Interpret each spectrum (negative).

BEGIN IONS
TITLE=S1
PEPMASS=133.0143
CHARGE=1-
133.0140 36 C4H5O5- precursor
115.0037 100 C4H3O4- (H2O lost)
109.1111 5
96.9695 15
79.9372 5
72.9930 9 C2HO3- (C2H4O2 lost)
71.0139 30 C3H3O2- (CH2O3 lost)
59.0136 24 C2H3O2- (C2H2O3 lost)
END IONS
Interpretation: The ion is C4H5O5-. Estimated probability 1.00. Eluted at 18.8 min. Collision energy 40.

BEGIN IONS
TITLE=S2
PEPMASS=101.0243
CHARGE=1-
73.0296 23 C3H5O2- (CO lost)
59.0137 100 C2H3O2- (C2H2O lost)
57.0344 22 C3H5O- (CO2 lost)
54.9874 7
END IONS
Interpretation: The ion is C4H5O3-. Estimated probability 1.00. Eluted at 18.8 min. Collision energy 40.

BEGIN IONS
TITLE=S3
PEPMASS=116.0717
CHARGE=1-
116.0717 100 C5H10NO2- precursor
98.0247 2
89.0147 2
88.0405 2 C3H6NO2- (C2H4 lost)
74.0248 7 C2H4NO2- (C3H6 lost)
73.0294 3 C3H5O2- (C2H5N lost)
72.0455 2 C3H6NO- (C2H4O lost)
59.0136 1 C2H3O2- (C3H7N lost)
57.9957 1
END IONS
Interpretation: The ion is C5H10NO2-. Likely class: Carboxylic acids and derivatives. Estimated probability 1.00. Eluted at 18.9 min. Collision energy 40.

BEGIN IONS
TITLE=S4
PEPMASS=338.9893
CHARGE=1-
241.0116 15 C6H10O8P- (H3PO4 lost)
158.9250 9
115.9704 5
96.9694 100 H2O4P-
78.9592 35 O3P-
END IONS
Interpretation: C6H13O12P2-; most likely C6H14O12P2 as [M-H]-. No structure assigned. Likely class: Organooxygen compounds. Estimated probability 0.99. Eluted at 18.9 min. Collision energy 40.
Structure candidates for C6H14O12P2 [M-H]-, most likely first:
Fosfructose, O=P(O)(O)OCC1OC(O)(COP(=O)(O)O)C(O)C1O, p=0.30
1,6-di-O-phosphono-fructose, O=C(COP(=O)(O)O)C(O)C(O)C(O)COP(=O)(O)O, p=0.14
Fructose 2,6-bisphosphate, O=P(O)(O)OCC1OC(CO)(OP(=O)(O)O)C(O)C1O, p=0.13
none of these, p=0.43

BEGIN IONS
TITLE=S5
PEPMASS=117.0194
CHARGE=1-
117.0195 35 C4H5O4- precursor
99.0083 10 C4H3O3- (H2O lost)
75.0088 9 C2H3O3- (C2H2O lost)
73.0296 100 C3H5O2- (CO2 lost)
71.0503 7
59.0136 19 C2H3O2- (C2H2O2 lost)
END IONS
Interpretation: The ion is C4H5O4-. Estimated probability 1.00. Eluted at 18.9 min. Collision energy 40.

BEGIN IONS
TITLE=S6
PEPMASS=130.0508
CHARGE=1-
130.0511 49 C5H8NO3- precursor
112.0406 14 C5H6NO2- (H2O lost)
101.9165 13
99.0465 14
88.0407 100 C3H6NO2- (C2H2O lost)
86.0616 18 C4H8NO- (CO2 lost)
END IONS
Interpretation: C5H8NO3-; most likely C5H9NO3 as [M-H]-. No structure assigned. Likely class: Carboxylic acids and derivatives. Estimated probability 0.97. Eluted at 18.9 min. Collision energy 40.
Structure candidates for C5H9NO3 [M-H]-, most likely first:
N-acetylalanine, CC(=O)NC(C)C(=O)O, p=0.26
none of these, p=0.74

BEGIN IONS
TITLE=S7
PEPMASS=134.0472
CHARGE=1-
134.0472 100 C5H4N5- precursor
127.9776 1
107.0362 7 C4H3N4- (HCN lost)
92.0254 1 C4H2N3- (CH2N2 lost)
80.9654 6
END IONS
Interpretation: The ion is C5H4N5-. Estimated probability 1.00. Eluted at 18.9 min. Collision energy 40.

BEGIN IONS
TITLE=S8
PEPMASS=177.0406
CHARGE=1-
78.9593 33
73.0525 17
60.0128 15
59.0137 100 C2H3O2-
END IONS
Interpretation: The ion is C6H9O6-. Estimated probability 0.97. Eluted at 19.0 min. Collision energy 40.

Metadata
Sample origin: Homo sapiens
MS platform: Thermo Q Exactive Plus Orbitrap
Clinical group: glioblastoma
Material: tumor-infiltrating myeloid cells
This injection: chromatography: HILIC; Water''s Xbridge amide (100 x 3mm, 3.5 um); treatment: Tumor
Data set: Title: Myeloid cell-derived creatine in the hypoxic niche promotes glioblastoma growth
